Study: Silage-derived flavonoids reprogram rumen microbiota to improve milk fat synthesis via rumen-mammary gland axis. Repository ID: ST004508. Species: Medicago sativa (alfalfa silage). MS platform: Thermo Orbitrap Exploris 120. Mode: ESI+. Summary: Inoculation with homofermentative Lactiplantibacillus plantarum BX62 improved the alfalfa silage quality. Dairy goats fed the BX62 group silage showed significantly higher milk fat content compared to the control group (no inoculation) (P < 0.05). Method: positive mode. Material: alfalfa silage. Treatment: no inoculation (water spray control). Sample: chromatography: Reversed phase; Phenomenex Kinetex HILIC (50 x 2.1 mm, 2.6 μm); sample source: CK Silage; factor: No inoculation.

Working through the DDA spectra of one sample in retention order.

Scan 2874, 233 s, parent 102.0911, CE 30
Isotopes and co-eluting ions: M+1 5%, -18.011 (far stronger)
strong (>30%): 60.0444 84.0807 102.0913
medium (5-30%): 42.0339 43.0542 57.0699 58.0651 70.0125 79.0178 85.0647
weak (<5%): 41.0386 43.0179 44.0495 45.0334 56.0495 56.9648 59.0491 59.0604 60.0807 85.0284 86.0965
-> The ion is C5H12NO+. (p = 0.98).
Assigned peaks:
m/z 102.0913 precursor
m/z 85.0647 C5H9O+ (NH3 lost)
m/z 84.0807 C5H10N+ (H2O lost)
m/z 60.0807 C3H10N+ (C2H2O lost)
m/z 60.0444 C2H6NO+ (C3H6 lost)
m/z 58.0651 C3H8N+ (C2H4O lost)
m/z 57.0699 C4H9+ (CH3NO lost)
m/z 56.0495 C3H6N+ (C2H6O lost)
m/z 43.0542 C3H7+ (C2H5NO lost)
m/z 42.0339 C2H4N+ (C3H8O lost)
m/z 41.0386 C3H5+ (C2H7NO lost)

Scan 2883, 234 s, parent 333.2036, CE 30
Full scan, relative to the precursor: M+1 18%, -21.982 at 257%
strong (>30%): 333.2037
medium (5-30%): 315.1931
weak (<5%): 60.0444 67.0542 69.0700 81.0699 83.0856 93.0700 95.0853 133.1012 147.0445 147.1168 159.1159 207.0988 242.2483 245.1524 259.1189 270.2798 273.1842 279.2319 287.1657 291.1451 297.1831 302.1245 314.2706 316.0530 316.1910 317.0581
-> Ion C18H30NaO4+, likely [M+Na]+ of C18H30O4; structure open. (p = 0.93).
Assigned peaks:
m/z 333.2037 precursor
m/z 315.1931 C18H28NaO3+ (H2O lost)
m/z 273.1842 C18H25O2+ (H5NaO2 lost)
m/z 207.0988 C10H16NaO3+
m/z 159.1159 C12H15+
m/z 147.1168 C11H15+
m/z 147.0445 C9H7O2+
m/z 133.1012 C10H13+
m/z 95.0853 C7H11+
m/z 93.0700 C7H9+
m/z 83.0856 C6H11+
m/z 81.0699 C6H9+
m/z 69.0700 C5H9+
m/z 67.0542 C5H7+

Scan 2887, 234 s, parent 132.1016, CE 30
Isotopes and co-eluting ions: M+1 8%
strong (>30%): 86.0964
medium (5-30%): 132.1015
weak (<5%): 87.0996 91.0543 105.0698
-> The ion is C6H14NO2+. Class: Carboxylic acids and derivatives. Possibly formed in the source. (p = 1.00).
Assigned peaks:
m/z 132.1015 precursor
m/z 86.0964 C5H12N+ (CH2O2 lost)

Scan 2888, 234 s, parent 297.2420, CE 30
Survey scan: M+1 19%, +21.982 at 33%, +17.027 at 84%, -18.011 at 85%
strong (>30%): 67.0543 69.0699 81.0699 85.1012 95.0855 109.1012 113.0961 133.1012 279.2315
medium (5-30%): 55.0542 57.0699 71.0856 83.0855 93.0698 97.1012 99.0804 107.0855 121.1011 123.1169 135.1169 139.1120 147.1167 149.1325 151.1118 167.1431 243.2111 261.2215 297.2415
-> The ion is C18H33O3+. (p = 1.00).
Assigned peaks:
m/z 297.2415 precursor
m/z 279.2315 C18H31O2+ (H2O lost)
m/z 261.2215 C18H29O+ (2 H2O lost)
m/z 243.2111 C18H27+ (3 H2O lost)
m/z 167.1431 C11H19O+
m/z 151.1118 C10H15O+
m/z 149.1325 C11H17+
m/z 147.1167 C11H15+
m/z 139.1120 C9H15O+
m/z 135.1169 C10H15+
m/z 133.1012 C10H13+
m/z 123.1169 C9H15+
m/z 121.1011 C9H13+
m/z 113.0961 C7H13O+
m/z 109.1012 C8H13+
m/z 107.0855 C8H11+
m/z 99.0804 C6H11O+
m/z 97.1012 C7H13+
m/z 95.0855 C7H11+
m/z 93.0698 C7H9+
m/z 85.1012 C6H13+
m/z 83.0855 C6H11+
m/z 81.0699 C6H9+
m/z 71.0856 C5H11+
m/z 69.0699 C5H9+
m/z 67.0543 C5H7+
m/z 57.0699 C4H9+
m/z 55.0542 C4H7+

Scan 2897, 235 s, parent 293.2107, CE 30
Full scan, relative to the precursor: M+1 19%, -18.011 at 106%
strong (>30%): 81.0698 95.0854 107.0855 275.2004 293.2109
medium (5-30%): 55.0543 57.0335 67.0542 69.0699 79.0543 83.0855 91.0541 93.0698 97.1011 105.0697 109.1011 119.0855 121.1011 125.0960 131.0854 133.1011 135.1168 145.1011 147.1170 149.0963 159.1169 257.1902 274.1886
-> The ion is C18H29O3+. Class: Fatty Acyls. (p = 1.00).
Assigned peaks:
m/z 293.2109 precursor
m/z 275.2004 C18H27O2+ (H2O lost)
m/z 257.1902 C18H25O+ (2 H2O lost)
m/z 159.1169 C12H15+
m/z 149.0963 C10H13O+
m/z 147.1170 C11H15+
m/z 145.1011 C11H13+
m/z 135.1168 C10H15+
m/z 133.1011 C10H13+
m/z 131.0854 C10H11+
m/z 125.0960 C8H13O+
m/z 121.1011 C9H13+
m/z 119.0855 C9H11+
m/z 109.1011 C8H13+
m/z 107.0855 C8H11+
m/z 105.0697 C8H9+
m/z 97.1011 C7H13+
m/z 95.0854 C7H11+
m/z 93.0698 C7H9+
m/z 91.0541 C7H7+
m/z 83.0855 C6H11+
m/z 81.0698 C6H9+
m/z 79.0543 C6H7+
m/z 69.0699 C5H9+
m/z 67.0542 C5H7+
m/z 57.0335 C3H5O+
m/z 55.0543 C4H7+

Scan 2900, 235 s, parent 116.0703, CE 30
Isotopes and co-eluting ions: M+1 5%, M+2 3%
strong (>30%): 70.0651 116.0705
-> [M+H]+ of C5H9NO2: Proline, O=C(O)C1CCCN1. (p = 0.92).
Assigned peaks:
m/z 116.0705 precursor
m/z 70.0651 C4H8N+ pyrrolinium (proline/pyrrolidine immonium)
Possible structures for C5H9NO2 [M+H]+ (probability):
Proline, O=C(O)C1CCCN1 92%
none of these 8%

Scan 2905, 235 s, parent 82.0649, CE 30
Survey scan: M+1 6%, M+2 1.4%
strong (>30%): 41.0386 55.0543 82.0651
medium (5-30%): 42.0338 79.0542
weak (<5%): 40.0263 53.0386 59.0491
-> The ion is C5H8N+. (p = 0.99).
Assigned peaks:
m/z 82.0651 precursor
m/z 55.0543 C4H7+ (HCN lost)
m/z 42.0338 C2H4N+ (C3H4 lost)
m/z 41.0386 C3H5+ (C2H3N lost)

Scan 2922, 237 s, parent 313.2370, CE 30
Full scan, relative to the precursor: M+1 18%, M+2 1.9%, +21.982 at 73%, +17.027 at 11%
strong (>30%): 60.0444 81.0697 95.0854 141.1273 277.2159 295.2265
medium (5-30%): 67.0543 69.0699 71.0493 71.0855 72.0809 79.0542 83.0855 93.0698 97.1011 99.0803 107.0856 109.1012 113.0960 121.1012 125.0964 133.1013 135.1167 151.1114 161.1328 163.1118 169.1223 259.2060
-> The ion is C18H33O4+. (p = 1.00).
Assigned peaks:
m/z 295.2265 C18H31O3+ (H2O lost)
m/z 277.2159 C18H29O2+ (2 H2O lost)
m/z 259.2060 C18H27O+ (3 H2O lost)
m/z 169.1223 C10H17O2+
m/z 163.1118 C11H15O+
m/z 161.1328 C12H17+
m/z 151.1114 C10H15O+
m/z 141.1273 C9H17O+
m/z 135.1167 C10H15+
m/z 133.1013 C10H13+
m/z 125.0964 C8H13O+
m/z 121.1012 C9H13+
m/z 113.0960 C7H13O+
m/z 109.1012 C8H13+
m/z 107.0856 C8H11+
m/z 99.0803 C6H11O+
m/z 97.1011 C7H13+
m/z 95.0854 C7H11+
m/z 93.0698 C7H9+
m/z 83.0855 C6H11+
m/z 81.0697 C6H9+
m/z 79.0542 C6H7+
m/z 71.0855 C5H11+
m/z 71.0493 C4H7O+
m/z 69.0699 C5H9+
m/z 67.0543 C5H7+

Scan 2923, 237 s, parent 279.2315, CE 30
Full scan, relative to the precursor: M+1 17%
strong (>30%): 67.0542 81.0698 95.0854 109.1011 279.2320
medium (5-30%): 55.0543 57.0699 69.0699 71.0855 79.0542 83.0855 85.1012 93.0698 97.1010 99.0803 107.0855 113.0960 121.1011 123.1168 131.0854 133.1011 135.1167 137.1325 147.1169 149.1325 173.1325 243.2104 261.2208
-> The ion is C18H31O2+. Class: Fatty Acyls. (p = 1.00).
Assigned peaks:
m/z 279.2320 precursor
m/z 261.2208 C18H29O+ (H2O lost)
m/z 243.2104 C18H27+ (2 H2O lost)
m/z 149.1325 C11H17+
m/z 147.1169 C11H15+
m/z 137.1325 C10H17+
m/z 135.1167 C10H15+
m/z 133.1011 C10H13+
m/z 131.0854 C10H11+
m/z 123.1168 C9H15+
m/z 121.1011 C9H13+
m/z 113.0960 C7H13O+
m/z 109.1011 C8H13+
m/z 107.0855 C8H11+
m/z 99.0803 C6H11O+
m/z 97.1010 C7H13+
m/z 95.0854 C7H11+
m/z 93.0698 C7H9+
m/z 85.1012 C6H13+
m/z 83.0855 C6H11+
m/z 81.0698 C6H9+
m/z 79.0542 C6H7+
m/z 71.0855 C5H11+
m/z 69.0699 C5H9+
m/z 67.0542 C5H7+
m/z 57.0699 C4H9+
m/z 55.0543 C4H7+

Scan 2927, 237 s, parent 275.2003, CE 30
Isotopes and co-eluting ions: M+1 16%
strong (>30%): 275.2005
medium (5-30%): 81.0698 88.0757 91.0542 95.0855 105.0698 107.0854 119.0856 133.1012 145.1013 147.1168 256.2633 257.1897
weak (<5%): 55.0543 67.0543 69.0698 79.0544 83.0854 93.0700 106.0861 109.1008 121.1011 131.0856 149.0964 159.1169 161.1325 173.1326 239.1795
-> The ion is best explained as C18H27O2+. Co-elutes with 2897, which gives this ion as a fragment: possibly formed in the source.
Assigned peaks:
m/z 275.2005 precursor
m/z 257.1897 C18H25O+ (H2O lost)
m/z 239.1795 C18H23+ (2 H2O lost)
m/z 173.1326 C13H17+
m/z 161.1325 C12H17+
m/z 159.1169 C12H15+
m/z 149.0964 C10H13O+
m/z 147.1168 C11H15+
m/z 145.1013 C11H13+
m/z 133.1012 C10H13+
m/z 131.0856 C10H11+
m/z 121.1011 C9H13+
m/z 119.0856 C9H11+
m/z 109.1008 C8H13+
m/z 107.0854 C8H11+
m/z 105.0698 C8H9+
m/z 95.0855 C7H11+
m/z 93.0700 C7H9+
m/z 91.0542 C7H7+
m/z 83.0854 C6H11+
m/z 81.0698 C6H9+
m/z 79.0544 C6H7+
m/z 69.0698 C5H9+
m/z 67.0543 C5H7+
m/z 55.0543 C4H7+

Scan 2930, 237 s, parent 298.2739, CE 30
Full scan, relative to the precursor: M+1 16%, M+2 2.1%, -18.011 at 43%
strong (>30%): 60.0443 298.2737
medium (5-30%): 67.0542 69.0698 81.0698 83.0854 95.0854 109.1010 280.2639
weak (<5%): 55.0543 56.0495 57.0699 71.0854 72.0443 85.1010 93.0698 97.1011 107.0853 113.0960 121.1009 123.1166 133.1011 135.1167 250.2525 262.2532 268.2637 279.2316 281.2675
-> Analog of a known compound (CCCCCCCCCCCCCCCC(=O)NCC(C)O); mass difference -16.0313, -CH4. Ion C18H36NO2+, neutral C18H35NO2. The scaffold is a hypothesis.
Assigned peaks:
m/z 298.2737 precursor
m/z 280.2639 C18H34NO+ (H2O lost)
m/z 123.1166 C9H15+
m/z 109.1010 C8H13+
m/z 107.0853 C8H11+
m/z 97.1011 C7H13+
m/z 95.0854 C7H11+
m/z 93.0698 C7H9+
m/z 85.1010 C6H13+
m/z 83.0854 C6H11+
m/z 81.0698 C6H9+
m/z 69.0698 C5H9+
m/z 67.0542 C5H7+
m/z 60.0443 C2H6NO+

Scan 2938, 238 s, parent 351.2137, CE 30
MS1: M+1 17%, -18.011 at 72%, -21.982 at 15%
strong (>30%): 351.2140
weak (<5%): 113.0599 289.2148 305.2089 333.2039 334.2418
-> The ion is C18H32NaO5+. (p = 0.98).
Assigned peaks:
m/z 351.2140 precursor
m/z 333.2039 C18H30NaO4+ (H2O lost)
m/z 305.2089 C17H30NaO3+ (CH2O2 lost)
m/z 289.2148 C17H30NaO2+ (CH2O3 lost)
m/z 113.0599 C6H9O2+

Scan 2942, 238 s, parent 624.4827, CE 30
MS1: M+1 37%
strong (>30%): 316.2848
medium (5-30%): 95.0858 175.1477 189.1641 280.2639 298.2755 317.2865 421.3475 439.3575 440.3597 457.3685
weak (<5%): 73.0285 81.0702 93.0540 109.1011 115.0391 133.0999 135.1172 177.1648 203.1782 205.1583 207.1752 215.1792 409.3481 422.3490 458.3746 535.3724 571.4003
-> Unassigned.

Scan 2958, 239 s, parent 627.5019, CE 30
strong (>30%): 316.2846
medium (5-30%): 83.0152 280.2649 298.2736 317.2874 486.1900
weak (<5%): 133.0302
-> No confident match or formula.

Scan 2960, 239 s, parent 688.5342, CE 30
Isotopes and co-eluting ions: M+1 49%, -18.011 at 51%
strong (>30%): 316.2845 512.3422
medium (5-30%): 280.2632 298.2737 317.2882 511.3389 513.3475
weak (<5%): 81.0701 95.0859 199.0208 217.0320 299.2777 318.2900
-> No confident match or formula.

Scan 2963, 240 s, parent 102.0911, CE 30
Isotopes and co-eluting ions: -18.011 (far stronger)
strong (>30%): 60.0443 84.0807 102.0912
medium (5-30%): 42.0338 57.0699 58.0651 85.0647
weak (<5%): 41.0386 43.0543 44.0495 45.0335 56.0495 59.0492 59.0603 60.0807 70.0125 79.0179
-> The ion is C5H12NO+. (p = 0.98).
Assigned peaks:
m/z 102.0912 precursor
m/z 85.0647 C5H9O+ (NH3 lost)
m/z 84.0807 C5H10N+ (H2O lost)
m/z 60.0807 C3H10N+ (C2H2O lost)
m/z 60.0443 C2H6NO+ (C3H6 lost)
m/z 58.0651 C3H8N+ (C2H4O lost)
m/z 57.0699 C4H9+ (CH3NO lost)
m/z 56.0495 C3H6N+ (C2H6O lost)
m/z 44.0495 C2H6N+ (C3H6O lost)
m/z 43.0543 C3H7+ (C2H5NO lost)
m/z 42.0338 C2H4N+ (C3H8O lost)
m/z 41.0386 C3H5+ (C2H7NO lost)

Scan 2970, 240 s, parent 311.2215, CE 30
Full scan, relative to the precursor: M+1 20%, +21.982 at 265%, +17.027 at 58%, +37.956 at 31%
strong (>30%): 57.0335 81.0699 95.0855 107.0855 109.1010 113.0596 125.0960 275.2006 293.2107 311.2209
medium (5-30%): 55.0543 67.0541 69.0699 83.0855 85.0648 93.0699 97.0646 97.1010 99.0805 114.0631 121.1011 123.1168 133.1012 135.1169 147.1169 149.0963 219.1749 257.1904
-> The ion is best explained as C18H31O4+.
Assigned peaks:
m/z 311.2209 precursor
m/z 293.2107 C18H29O3+ (H2O lost)
m/z 275.2006 C18H27O2+ (2 H2O lost)
m/z 257.1904 C18H25O+ (3 H2O lost)
m/z 219.1749 C15H23O+ (C3H8O3 lost)
m/z 149.0963 C10H13O+
m/z 147.1169 C11H15+
m/z 135.1169 C10H15+
m/z 133.1012 C10H13+
m/z 125.0960 C8H13O+
m/z 123.1168 C9H15+
m/z 121.1011 C9H13+
m/z 113.0596 C6H9O2+
m/z 109.1010 C8H13+
m/z 107.0855 C8H11+
m/z 99.0805 C6H11O+
m/z 97.1010 C7H13+
m/z 97.0646 C6H9O+
m/z 95.0855 C7H11+
m/z 93.0699 C7H9+
m/z 85.0648 C5H9O+
m/z 83.0855 C6H11+
m/z 81.0699 C6H9+
m/z 69.0699 C5H9+
m/z 67.0541 C5H7+
m/z 57.0335 C3H5O+
m/z 55.0543 C4H7+

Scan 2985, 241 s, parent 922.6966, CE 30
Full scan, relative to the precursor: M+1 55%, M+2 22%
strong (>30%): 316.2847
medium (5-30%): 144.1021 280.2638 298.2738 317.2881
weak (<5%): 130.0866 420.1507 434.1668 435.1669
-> Unknown.

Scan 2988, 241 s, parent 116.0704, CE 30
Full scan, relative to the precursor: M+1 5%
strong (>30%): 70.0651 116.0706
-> [M+H]+ of C5H9NO2: Proline, O=C(O)C1CCCN1. Class: Carboxylic acids and derivatives. (p = 0.92).
Assigned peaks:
m/z 116.0706 precursor
m/z 70.0651 C4H8N+ pyrrolinium (proline/pyrrolidine immonium)
Possible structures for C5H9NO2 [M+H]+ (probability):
Proline, O=C(O)C1CCCN1 92%
none of these 8%

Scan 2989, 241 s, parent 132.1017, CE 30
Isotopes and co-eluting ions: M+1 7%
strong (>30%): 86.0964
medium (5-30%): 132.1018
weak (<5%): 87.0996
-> Ion C6H14NO2+, likely [M+H]+ of C6H13NO2; structure open. Class: Carboxylic acids and derivatives. (p = 0.99).
Assigned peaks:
m/z 132.1018 precursor
m/z 86.0964 C5H12N+ (CH2O2 lost)
Possible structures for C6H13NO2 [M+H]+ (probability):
Leucine, CC(C)CC(N)C(=O)O 28%
Isoleucine, CCC(C)C(N)C(=O)O 8%
none of these 64%

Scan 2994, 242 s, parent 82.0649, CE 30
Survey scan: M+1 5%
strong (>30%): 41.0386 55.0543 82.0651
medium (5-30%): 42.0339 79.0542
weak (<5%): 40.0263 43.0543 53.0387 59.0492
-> The ion is C5H8N+. (p = 0.99).
Assigned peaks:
m/z 82.0651 precursor
m/z 55.0543 C4H7+ (HCN lost)
m/z 42.0339 C2H4N+ (C3H4 lost)
m/z 41.0386 C3H5+ (C2H3N lost)

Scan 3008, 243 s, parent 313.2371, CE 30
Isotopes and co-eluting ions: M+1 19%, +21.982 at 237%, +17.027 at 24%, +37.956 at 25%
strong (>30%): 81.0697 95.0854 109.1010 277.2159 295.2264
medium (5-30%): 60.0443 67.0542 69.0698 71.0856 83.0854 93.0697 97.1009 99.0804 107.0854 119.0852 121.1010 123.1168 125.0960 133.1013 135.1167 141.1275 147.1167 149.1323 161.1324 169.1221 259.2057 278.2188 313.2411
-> The ion is C18H33O4+. (p = 1.00).
Assigned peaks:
m/z 313.2411 precursor
m/z 295.2264 C18H31O3+ (H2O lost)
m/z 277.2159 C18H29O2+ (2 H2O lost)
m/z 259.2057 C18H27O+ (3 H2O lost)
m/z 169.1221 C10H17O2+
m/z 161.1324 C12H17+
m/z 149.1323 C11H17+
m/z 147.1167 C11H15+
m/z 141.1275 C9H17O+
m/z 135.1167 C10H15+
m/z 133.1013 C10H13+
m/z 125.0960 C8H13O+
m/z 123.1168 C9H15+
m/z 121.1010 C9H13+
m/z 119.0852 C9H11+
m/z 109.1010 C8H13+
m/z 107.0854 C8H11+
m/z 99.0804 C6H11O+
m/z 97.1009 C7H13+
m/z 95.0854 C7H11+
m/z 93.0697 C7H9+
m/z 83.0854 C6H11+
m/z 81.0697 C6H9+
m/z 71.0856 C5H11+
m/z 69.0698 C5H9+
m/z 67.0542 C5H7+
